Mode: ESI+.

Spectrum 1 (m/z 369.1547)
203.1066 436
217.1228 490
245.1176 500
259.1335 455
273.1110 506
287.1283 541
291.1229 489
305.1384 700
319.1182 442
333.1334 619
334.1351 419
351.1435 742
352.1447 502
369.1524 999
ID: Not annotated. Elutes at 6.0 min.

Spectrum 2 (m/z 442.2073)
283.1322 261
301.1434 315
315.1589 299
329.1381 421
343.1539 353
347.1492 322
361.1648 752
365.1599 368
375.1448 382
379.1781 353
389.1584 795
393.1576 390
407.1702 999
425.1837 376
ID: The ion is C21H32NO9+. Elutes at 6.1 min.
Assigned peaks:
- 407.1702: C21H27O8+ loss of H2O + NH3
- 375.1448: C20H23O7+ loss of CH9NO2
- 365.1599: C19H25O7+ loss of C2H7NO2
- 361.1648: C20H25O6+ loss of CH7NO3
- 347.1492: C19H23O6+ loss of C2H9NO3
- 343.1539: C20H23O5+ loss of CH9NO4
- 329.1381: C19H21O5+
- 315.1589: C19H23O4+
- 301.1434: C18H21O4+
- 283.1322: C18H19O3+

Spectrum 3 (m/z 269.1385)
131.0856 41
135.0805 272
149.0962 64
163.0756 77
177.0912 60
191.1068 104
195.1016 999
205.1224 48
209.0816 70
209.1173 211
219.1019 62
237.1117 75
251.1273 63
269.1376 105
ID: The ion is C14H21O5+. Elutes at 6.3 min.
Assigned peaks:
- 269.1376: precursor
- 251.1273: C14H19O4+ loss of H2O
- 237.1117: C13H17O4+ loss of CH4O
- 219.1019: C13H15O3+ loss of CH6O2
- 209.1173: C12H17O3+ loss of C2H4O2
- 209.0816: C11H13O4+ loss of C3H8O
- 205.1224: C13H17O2+ loss of CH2O2 + H2O
- 195.1016: C11H15O3+ loss of C3H6O2
- 191.1068: C12H15O2+ loss of C2H6O3
- 177.0912: C11H13O2+ loss of C3H8O3
- 163.0756: C10H11O2+
- 149.0962: C10H13O+
- 135.0805: C9H11O+
- 131.0856: C10H11+

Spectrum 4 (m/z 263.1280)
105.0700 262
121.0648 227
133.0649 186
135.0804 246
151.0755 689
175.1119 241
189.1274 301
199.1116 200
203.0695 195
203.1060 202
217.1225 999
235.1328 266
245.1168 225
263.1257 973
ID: Level 3: C15H18O4 | [M+H]+ | CC1C(=O)OC2C3=C(CO)C(=O)C=CC3(C)CCC12 or isomer Alternative with the same formula: 9-(hydroxymethyl)-3,6-dimethyl-3,3a,4,5,9a,9b-hexahydroazuleno[4,5-b]furan-2,7-dione (CC1=C2C(=O)C=C(CO)C2C2OC(=O)C(C)C2CC1). Elutes at 6.3 min.
Assigned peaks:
- 263.1257: precursor
- 245.1168: C15H17O3+ loss of H2O
- 217.1225: C14H17O2+ loss of CH2O2
- 203.1060: C13H15O2+ loss of C2H4O2
- 199.1116: C14H15O+ loss of CH2O2 + H2O
- 189.1274: C13H17O+ loss of C2H2O3
- 175.1119: C12H15O+ loss of C3H4O3
- 135.0804: C9H11O+
- 133.0649: C9H9O+
- 121.0648: C8H9O+
- 105.0700: C8H9+

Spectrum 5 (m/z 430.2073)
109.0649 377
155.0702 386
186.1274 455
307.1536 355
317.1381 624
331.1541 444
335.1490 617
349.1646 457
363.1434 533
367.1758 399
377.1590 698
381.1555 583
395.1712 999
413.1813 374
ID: The ion is C20H32NO9+. Elutes at 6.4 min.
Assigned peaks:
- 413.1813: C20H29O9+ loss of NH3
- 395.1712: C20H27O8+ loss of H2O + NH3
- 381.1555: C19H25O8+ loss of CH7NO
- 377.1590: C20H25O7+ loss of 2 H2O + NH3
- 367.1758: C19H27O7+ loss of CH5NO2
- 363.1434: C19H23O7+ loss of CH9NO2
- 349.1646: C19H25O6+ loss of CH7NO3
- 335.1490: C18H23O6+ loss of C2H9NO3
- 331.1541: C19H23O5+ loss of CH9NO4
- 317.1381: C18H21O5+
- 307.1536: C17H23O5+
- 186.1274: C13H16N+
- 155.0702: C8H11O3+
- 109.0649: C7H9O+

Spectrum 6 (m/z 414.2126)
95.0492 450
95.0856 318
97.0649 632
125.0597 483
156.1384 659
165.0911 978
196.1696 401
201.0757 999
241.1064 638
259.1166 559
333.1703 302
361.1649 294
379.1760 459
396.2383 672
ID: The ion is C20H32NO8+. Elutes at 6.5 min.
Assigned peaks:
- 379.1760: C20H27O7+ loss of H2O + NH3
- 361.1649: C20H25O6+ loss of 2 H2O + NH3
- 333.1703: C19H25O5+ loss of CH7NO3
- 241.1064: C12H17O5+
- 201.0757: C9H13O5+
- 196.1696: C12H22NO+
- 165.0911: C10H13O2+
- 156.1384: C9H18NO+
- 125.0597: C7H9O2+
- 97.0649: C6H9O+
- 95.0856: C7H11+
- 95.0492: C6H7O+

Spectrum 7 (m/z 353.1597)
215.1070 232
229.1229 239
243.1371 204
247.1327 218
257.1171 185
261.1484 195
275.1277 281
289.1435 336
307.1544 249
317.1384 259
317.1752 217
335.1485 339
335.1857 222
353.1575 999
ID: No annotation. Elutes at 6.5 min.

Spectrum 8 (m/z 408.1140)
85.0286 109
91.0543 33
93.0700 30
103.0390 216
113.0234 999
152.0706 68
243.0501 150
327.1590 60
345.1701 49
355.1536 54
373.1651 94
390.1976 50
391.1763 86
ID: Likely formula C15H18O12 ([M+NH4]+, ion C15H22NO12+). Elutes at 6.5 min.
Assigned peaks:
- 243.0501: C10H11O7+
- 152.0706: C8H10NO2+
- 113.0234: C5H5O3+
- 103.0390: C4H7O3+
- 85.0286: C4H5O2+

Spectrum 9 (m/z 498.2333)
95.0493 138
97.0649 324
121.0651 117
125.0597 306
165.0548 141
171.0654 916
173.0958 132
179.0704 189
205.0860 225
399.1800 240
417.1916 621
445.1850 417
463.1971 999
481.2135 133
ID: Likely formula C24H32O10 ([M+NH4]+, ion C24H36NO10+). Elutes at 6.5 min.
Assigned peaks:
- 463.1971: C24H31O9+ loss of H2O + NH3
- 445.1850: C24H29O8+ loss of 2 H2O + NH3
- 417.1916: C23H29O7+ loss of CH7NO3
- 399.1800: C23H27O6+ loss of CH9NO4
- 205.0860: C12H13O3+
- 179.0704: C10H11O3+
- 173.0958: C12H13O+
- 171.0654: C8H11O4+
- 165.0548: C9H9O3+
- 125.0597: C7H9O2+
- 121.0651: C8H9O+
- 97.0649: C6H9O+
- 95.0493: C6H7O+

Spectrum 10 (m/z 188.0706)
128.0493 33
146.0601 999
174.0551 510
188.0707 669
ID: The ion is C11H10NO2+. Elutes at 6.6 min.
Assigned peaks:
- 188.0707: precursor
- 174.0551: C10H8NO2+ loss of CH2
- 146.0601: C9H8NO+ loss of C2H2O

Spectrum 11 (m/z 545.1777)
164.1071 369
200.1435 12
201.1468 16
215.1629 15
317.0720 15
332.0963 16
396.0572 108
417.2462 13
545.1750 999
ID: Tentative: Isosulfan blue inner salt (C27H32N2O6S2, [M+H]+), CCN(CC)c1ccc(C(=C2C=CC(=[N+](CC)CC)C=C2)c2cc(S(=O)(=O)O)ccc2S(=O)(=O)[O-])cc1, or a close isomer. Compound class: Benzene and substituted derivatives. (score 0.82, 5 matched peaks). Elutes at 6.6 min.
Assigned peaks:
- 545.1750: precursor
- 396.0572: C17H18NO6S2+
- 332.0963: C17H18NO4S+
- 164.1071: C10H14NO+

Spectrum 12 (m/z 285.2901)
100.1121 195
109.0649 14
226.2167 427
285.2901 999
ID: The ion is C17H37N2O+. Elutes at 6.7 min.
Assigned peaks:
- 285.2901: precursor
- 226.2167: C14H28NO+ loss of C3H9N
- 100.1121: C6H14N+

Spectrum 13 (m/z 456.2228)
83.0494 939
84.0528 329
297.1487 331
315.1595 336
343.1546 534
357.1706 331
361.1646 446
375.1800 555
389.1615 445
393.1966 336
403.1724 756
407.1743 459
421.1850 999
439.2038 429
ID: Likely formula C22H30O9 ([M+NH4]+, ion C22H34NO9+). Elutes at 6.7 min.
Assigned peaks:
- 421.1850: C22H29O8+ loss of H2O + NH3
- 375.1800: C21H27O6+ loss of CH7NO3
- 361.1646: C20H25O6+ loss of C2H9NO3
- 357.1706: C21H25O5+ loss of CH9NO4
- 343.1546: C20H23O5+
- 315.1595: C19H23O4+
- 297.1487: C19H21O3+
- 83.0494: C5H7O+

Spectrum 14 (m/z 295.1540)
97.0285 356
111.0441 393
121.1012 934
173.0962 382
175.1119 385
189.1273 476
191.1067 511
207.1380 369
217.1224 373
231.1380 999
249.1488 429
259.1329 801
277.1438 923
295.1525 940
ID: Likely formula C16H22O5 ([M+H]+, ion C16H23O5+). Elutes at 6.9 min.
Assigned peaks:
- 295.1525: precursor
- 277.1438: C16H21O4+ loss of H2O
- 259.1329: C16H19O3+ loss of 2 H2O
- 249.1488: C15H21O3+ loss of CH2O2
- 231.1380: C15H19O2+ loss of CH2O2 + H2O
- 217.1224: C14H17O2+ loss of C2H6O3
- 207.1380: C13H19O2+ loss of C3H4O3
- 191.1067: C12H15O2+
- 189.1273: C13H17O+
- 175.1119: C12H15O+
- 173.0962: C12H13O+
- 121.1012: C9H13+
- 111.0441: C6H7O2+
- 97.0285: C5H5O2+

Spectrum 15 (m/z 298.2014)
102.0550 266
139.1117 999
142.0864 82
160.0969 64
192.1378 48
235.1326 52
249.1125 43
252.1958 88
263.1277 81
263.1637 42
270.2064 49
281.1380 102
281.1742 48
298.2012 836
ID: The ion is C16H28NO4+. Elutes at 7.0 min.
Assigned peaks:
- 298.2012: precursor
- 281.1742: C16H25O4+ loss of NH3
- 270.2064: C15H28NO3+ loss of CO
- 263.1637: C16H23O3+ loss of H2O + NH3
- 252.1958: C15H26NO2+ loss of CH2O2
- 235.1326: C14H19O3+ loss of C2H9NO
- 192.1378: C12H18NO+
- 160.0969: C7H14NO3+
- 142.0864: C7H12NO2+
- 139.1117: C9H15O+
- 102.0550: C4H8NO2+

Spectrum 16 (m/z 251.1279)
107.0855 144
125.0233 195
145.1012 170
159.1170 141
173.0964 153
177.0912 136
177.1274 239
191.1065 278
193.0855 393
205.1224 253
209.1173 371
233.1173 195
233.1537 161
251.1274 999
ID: The ion is C14H19O4+. Elutes at 7.0 min.
Assigned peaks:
- 251.1274: precursor
- 233.1173: C14H17O3+ loss of H2O
- 209.1173: C12H17O3+ loss of C2H2O
- 205.1224: C13H17O2+ loss of CH2O2
- 193.0855: C11H13O3+ loss of C3H6O
- 191.1065: C12H15O2+ loss of C2H4O2
- 177.1274: C12H17O+ loss of C2H2O3
- 177.0912: C11H13O2+ loss of C3H6O2
- 173.0964: C12H13O+ loss of C2H6O3
- 159.1170: C12H15+ loss of C2H4O4
- 145.1012: C11H13+
- 125.0233: C6H5O3+
- 107.0855: C8H11+

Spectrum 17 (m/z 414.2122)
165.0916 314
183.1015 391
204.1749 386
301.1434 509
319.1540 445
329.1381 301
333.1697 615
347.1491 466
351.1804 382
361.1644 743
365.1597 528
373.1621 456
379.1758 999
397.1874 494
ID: The ion is C20H32NO8+. Elutes at 7.0 min.
Assigned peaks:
- 379.1758: C20H27O7+ loss of H2O + NH3
- 365.1597: C19H25O7+ loss of CH7NO
- 361.1644: C20H25O6+ loss of 2 H2O + NH3
- 351.1804: C19H27O6+ loss of CH5NO2
- 347.1491: C19H23O6+ loss of CH9NO2
- 333.1697: C19H25O5+ loss of CH7NO3
- 329.1381: C19H21O5+ loss of CH11NO3
- 319.1540: C18H23O5+ loss of C2H9NO3
- 301.1434: C18H21O4+
- 204.1749: C14H22N+
- 183.1015: C10H15O3+
- 165.0916: C10H13O2+

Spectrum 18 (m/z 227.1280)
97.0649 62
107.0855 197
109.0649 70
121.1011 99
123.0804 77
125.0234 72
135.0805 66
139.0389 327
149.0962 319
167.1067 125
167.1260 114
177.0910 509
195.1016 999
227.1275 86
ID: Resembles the [M+H]+ spectrum of Methyl jasmonate (CCC=CCC1C(=O)CCC1CC(=O)OC, m/z 225.1485); the precursor differs by +O -CH2. 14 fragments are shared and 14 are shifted. Formula C12H18O4, [M+H]+. The link is tentative. Elutes at 7.0 min.
Assigned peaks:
- 227.1275: precursor
- 195.1016: C11H15O3+ loss of CH4O
- 177.0910: C11H13O2+ loss of CH6O2
- 167.1067: C10H15O2+ loss of C2H4O2
- 149.0962: C10H13O+ loss of C2H6O3
- 139.0389: C7H7O3+ loss of C5H12O
- 135.0805: C9H11O+ loss of C3H8O3
- 121.1011: C9H13+
- 109.0649: C7H9O+
- 107.0855: C8H11+
- 97.0649: C6H9O+

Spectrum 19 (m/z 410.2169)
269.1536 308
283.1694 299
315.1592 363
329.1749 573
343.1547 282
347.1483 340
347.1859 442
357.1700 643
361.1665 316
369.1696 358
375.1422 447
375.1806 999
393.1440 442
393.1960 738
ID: Likely formula C21H28O7 ([M+NH4]+, ion C21H32NO7+). Elutes at 7.1 min.
Assigned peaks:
- 375.1806: C21H27O6+ loss of H2O + NH3
- 357.1700: C21H25O5+ loss of 2 H2O + NH3
- 347.1859: C20H27O5+ loss of CH5NO2
- 347.1483: C19H23O6+ loss of C2H9NO
- 343.1547: C20H23O5+ loss of CH9NO2
- 329.1749: C20H25O4+ loss of CH7NO3
- 315.1592: C19H23O4+ loss of C2H9NO3
- 283.1694: C19H23O2+
- 269.1536: C18H21O2+

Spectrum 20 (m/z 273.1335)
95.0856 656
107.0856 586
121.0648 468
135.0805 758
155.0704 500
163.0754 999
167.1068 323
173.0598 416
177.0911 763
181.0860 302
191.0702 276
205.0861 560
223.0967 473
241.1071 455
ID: The ion is C13H21O6+. Elutes at 7.2 min.
Assigned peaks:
- 241.1071: C12H17O5+ loss of CH4O
- 223.0967: C12H15O4+ loss of CH6O2
- 205.0861: C12H13O3+ loss of CH8O3
- 191.0702: C11H11O3+ loss of C2H10O3
- 181.0860: C10H13O3+ loss of C3H8O3
- 177.0911: C11H13O2+ loss of C2H8O4
- 173.0598: C11H9O2+
- 167.1068: C10H15O2+
- 163.0754: C10H11O2+
- 155.0704: C8H11O3+
- 135.0805: C9H11O+
- 121.0648: C8H9O+
- 107.0856: C8H11+
- 95.0856: C7H11+

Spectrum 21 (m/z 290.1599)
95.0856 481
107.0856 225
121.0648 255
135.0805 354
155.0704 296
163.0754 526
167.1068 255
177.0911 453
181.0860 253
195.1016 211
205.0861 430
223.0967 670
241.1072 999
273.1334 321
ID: The ion is C13H24NO6+. Elutes at 7.2 min.
Assigned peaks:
- 273.1334: C13H21O6+ loss of NH3
- 241.1072: C12H17O5+ loss of CH7NO
- 223.0967: C12H15O4+ loss of CH9NO2
- 205.0861: C12H13O3+ loss of CH11NO3
- 195.1016: C11H15O3+ loss of C2H9NO3
- 181.0860: C10H13O3+
- 177.0911: C11H13O2+
- 167.1068: C10H15O2+
- 163.0754: C10H11O2+
- 155.0704: C8H11O3+
- 135.0805: C9H11O+
- 121.0648: C8H9O+
- 107.0856: C8H11+
- 95.0856: C7H11+

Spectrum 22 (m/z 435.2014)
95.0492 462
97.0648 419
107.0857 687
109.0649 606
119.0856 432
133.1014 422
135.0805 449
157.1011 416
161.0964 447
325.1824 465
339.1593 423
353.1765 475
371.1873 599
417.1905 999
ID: Likely formula C23H30O8 ([M+H]+, ion C23H31O8+). Elutes at 7.2 min.
Assigned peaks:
- 417.1905: C23H29O7+ loss of H2O
- 339.1593: C21H23O4+ loss of C2H8O4
- 161.0964: C11H13O+
- 157.1011: C12H13+
- 135.0805: C9H11O+
- 133.1014: C10H13+
- 119.0856: C9H11+
- 109.0649: C7H9O+
- 107.0857: C8H11+
- 97.0648: C6H9O+
- 95.0492: C6H7O+

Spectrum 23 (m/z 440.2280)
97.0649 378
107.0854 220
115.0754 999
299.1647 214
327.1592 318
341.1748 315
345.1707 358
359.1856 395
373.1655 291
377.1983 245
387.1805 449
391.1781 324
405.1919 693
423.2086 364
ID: Likely formula C22H30O8 ([M+NH4]+, ion C22H34NO8+). Elutes at 7.3 min.
Assigned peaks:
- 405.1919: C22H29O7+ loss of H2O + NH3
- 387.1805: C22H27O6+ loss of 2 H2O + NH3
- 373.1655: C21H25O6+ loss of CH9NO2
- 359.1856: C21H27O5+ loss of CH7NO3
- 345.1707: C20H25O5+ loss of C2H9NO3
- 341.1748: C21H25O4+ loss of CH9NO4
- 327.1592: C20H23O4+
- 299.1647: C19H23O3+
- 115.0754: C6H11O2+
- 107.0854: C8H11+
- 97.0649: C6H9O+

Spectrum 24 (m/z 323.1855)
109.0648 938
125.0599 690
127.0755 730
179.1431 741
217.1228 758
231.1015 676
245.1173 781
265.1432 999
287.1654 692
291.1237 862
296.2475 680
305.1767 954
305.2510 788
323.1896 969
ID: The ion is C18H27O5+. Elutes at 7.6 min.
Assigned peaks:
- 265.1432: C15H21O4+ loss of C3H6O
- 245.1173: C15H17O3+ loss of C3H10O2
- 217.1228: C14H17O2+
- 179.1431: C12H19O+
- 127.0755: C7H11O2+
- 125.0599: C7H9O2+
- 109.0648: C7H9O+

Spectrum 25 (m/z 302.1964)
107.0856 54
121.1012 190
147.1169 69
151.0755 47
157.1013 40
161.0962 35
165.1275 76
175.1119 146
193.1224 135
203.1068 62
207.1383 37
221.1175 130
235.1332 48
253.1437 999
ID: The ion is C15H28NO5+. Elutes at 7.6 min.
Assigned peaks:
- 253.1437: C14H21O4+ loss of CH7NO
- 235.1332: C14H19O3+ loss of CH9NO2
- 221.1175: C13H17O3+ loss of C2H11NO2
- 203.1068: C13H15O2+ loss of C2H13NO3
- 193.1224: C12H17O2+
- 175.1119: C12H15O+
- 165.1275: C11H17O+
- 151.0755: C9H11O2+
- 147.1169: C11H15+
- 121.1012: C9H13+
- 107.0856: C8H11+

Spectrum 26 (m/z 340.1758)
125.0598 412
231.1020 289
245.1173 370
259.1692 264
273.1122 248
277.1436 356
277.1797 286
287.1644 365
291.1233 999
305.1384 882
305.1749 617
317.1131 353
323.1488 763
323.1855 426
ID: The ion is C17H26NO6+. Elutes at 7.6 min.
Assigned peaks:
- 323.1488: C17H23O6+ loss of NH3
- 305.1384: C17H21O5+ loss of H2O + NH3
- 291.1233: C16H19O5+ loss of CH7NO
- 277.1436: C16H21O4+ loss of CH5NO2
- 273.1122: C16H17O4+ loss of CH9NO2
- 245.1173: C15H17O3+ loss of C2H9NO3
- 231.1020: C14H15O3+
- 125.0598: C7H9O2+

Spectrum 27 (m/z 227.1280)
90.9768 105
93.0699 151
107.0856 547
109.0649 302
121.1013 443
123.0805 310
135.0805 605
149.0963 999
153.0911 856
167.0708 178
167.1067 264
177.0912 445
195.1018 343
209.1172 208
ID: Likely formula C12H18O4 ([M+H]+, ion C12H19O4+). Elutes at 7.7 min.
Assigned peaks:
- 209.1172: C12H17O3+ loss of H2O
- 195.1018: C11H15O3+ loss of CH4O
- 177.0912: C11H13O2+ loss of CH6O2
- 167.1067: C10H15O2+ loss of C2H4O2
- 167.0708: C9H11O3+ loss of C3H8O
- 153.0911: C9H13O2+ loss of C3H6O2
- 149.0963: C10H13O+ loss of C2H6O3
- 135.0805: C9H11O+ loss of C3H8O3
- 121.1013: C9H13+
- 109.0649: C7H9O+
- 107.0856: C8H11+
- 93.0699: C7H9+

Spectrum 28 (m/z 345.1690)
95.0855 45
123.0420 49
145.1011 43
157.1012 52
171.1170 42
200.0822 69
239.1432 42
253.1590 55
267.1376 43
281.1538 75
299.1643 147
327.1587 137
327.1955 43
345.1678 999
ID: The ion is C20H25O5+. Elutes at 7.7 min.
Assigned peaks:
- 345.1678: precursor
- 327.1587: C20H23O4+ loss of H2O
- 299.1643: C19H23O3+ loss of CH2O2
- 281.1538: C19H21O2+ loss of CH2O2 + H2O
- 267.1376: C18H19O2+ loss of C2H6O3
- 253.1590: C18H21O+ loss of C2H4O4
- 239.1432: C17H19O+
- 171.1170: C13H15+
- 157.1012: C12H13+
- 145.1011: C11H13+
- 95.0855: C7H11+

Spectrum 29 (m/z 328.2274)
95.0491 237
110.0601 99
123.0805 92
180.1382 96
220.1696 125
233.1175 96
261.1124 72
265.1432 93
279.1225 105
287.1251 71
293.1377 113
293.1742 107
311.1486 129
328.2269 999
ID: The ion is C21H30NO2+. Elutes at 7.7 min.
Assigned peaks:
- 328.2269: precursor
- 220.1696: C14H22NO+
- 180.1382: C11H18NO+
- 110.0601: C6H8NO+
- 95.0491: C6H7O+

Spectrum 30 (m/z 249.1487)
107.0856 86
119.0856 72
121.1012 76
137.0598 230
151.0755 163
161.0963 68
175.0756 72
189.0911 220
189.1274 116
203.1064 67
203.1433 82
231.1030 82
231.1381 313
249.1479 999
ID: Likely formula C15H20O3 ([M+H]+, ion C15H21O3+). Elutes at 7.8 min.
Assigned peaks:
- 249.1479: precursor
- 231.1381: C15H19O2+ loss of H2O
- 203.1433: C14H19O+ loss of CH2O2
- 203.1064: C13H15O2+ loss of C2H6O
- 189.1274: C13H17O+ loss of C2H4O2
- 189.0911: C12H13O2+ loss of C3H8O
- 175.0756: C11H11O2+ loss of C4H10O
- 161.0963: C11H13O+ loss of C4H8O2
- 151.0755: C9H11O2+ loss of C6H10O
- 137.0598: C8H9O2+
- 121.1012: C9H13+
- 119.0856: C9H11+
- 107.0856: C8H11+

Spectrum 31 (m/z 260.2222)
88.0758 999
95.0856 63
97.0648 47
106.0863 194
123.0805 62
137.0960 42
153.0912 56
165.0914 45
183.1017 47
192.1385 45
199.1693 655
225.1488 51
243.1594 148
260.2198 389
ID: Likely formula C14H29NO3 ([M+H]+, ion C14H30NO3+). Likely class: Fatty Acyls. Elutes at 7.8 min.
Assigned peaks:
- 260.2198: precursor
- 199.1693: C12H23O2+ loss of C2H7NO
- 137.0960: C9H13O+
- 106.0863: C4H12NO2+
- 97.0648: C6H9O+
- 95.0856: C7H11+
- 88.0758: C4H10NO+
Structure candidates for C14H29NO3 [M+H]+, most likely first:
- 37% N,N-bis(2-hydroxyethyl)decanamide, CCCCCCCCCC(=O)N(CCO)CCO
- 8% 2-(2-hydroxyethylamino)ethyl decanoate, CCCCCCCCCC(=O)OCCNCCO
- 55% none of these

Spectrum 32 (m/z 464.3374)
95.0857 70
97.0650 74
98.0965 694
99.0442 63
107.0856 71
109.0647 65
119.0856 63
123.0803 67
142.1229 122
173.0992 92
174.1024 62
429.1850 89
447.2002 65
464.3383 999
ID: Likely formula C27H45NO5 ([M+H]+, ion C27H46NO5+). Elutes at 7.8 min.
Assigned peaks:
- 464.3383: precursor
- 142.1229: C8H16NO+
- 119.0856: C9H11+
- 109.0647: C7H9O+
- 107.0856: C8H11+
- 99.0442: C5H7O2+
- 98.0965: C6H12N+
- 97.0650: C6H9O+
- 95.0857: C7H11+

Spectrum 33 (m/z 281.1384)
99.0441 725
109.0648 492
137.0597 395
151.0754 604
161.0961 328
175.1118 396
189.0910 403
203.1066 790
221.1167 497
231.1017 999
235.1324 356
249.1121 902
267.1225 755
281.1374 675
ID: Likely formula C15H20O5 ([M+H]+, ion C15H21O5+). Elutes at 8.0 min.
Assigned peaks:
- 281.1374: precursor
- 267.1225: C14H19O5+ loss of CH2
- 249.1121: C14H17O4+ loss of CH4O
- 235.1324: C14H19O3+ loss of CH2O2
- 231.1017: C14H15O3+ loss of CH6O2
- 221.1167: C13H17O3+ loss of C2H4O2
- 203.1066: C13H15O2+ loss of C2H6O3
- 189.0910: C12H13O2+ loss of C3H8O3
- 175.1118: C12H15O+
- 161.0961: C11H13O+
- 151.0754: C9H11O2+
- 137.0597: C8H9O2+
- 109.0648: C7H9O+
- 99.0441: C5H7O2+

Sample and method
Source given for the study: environmental samples
MS platform: Q Exactive
This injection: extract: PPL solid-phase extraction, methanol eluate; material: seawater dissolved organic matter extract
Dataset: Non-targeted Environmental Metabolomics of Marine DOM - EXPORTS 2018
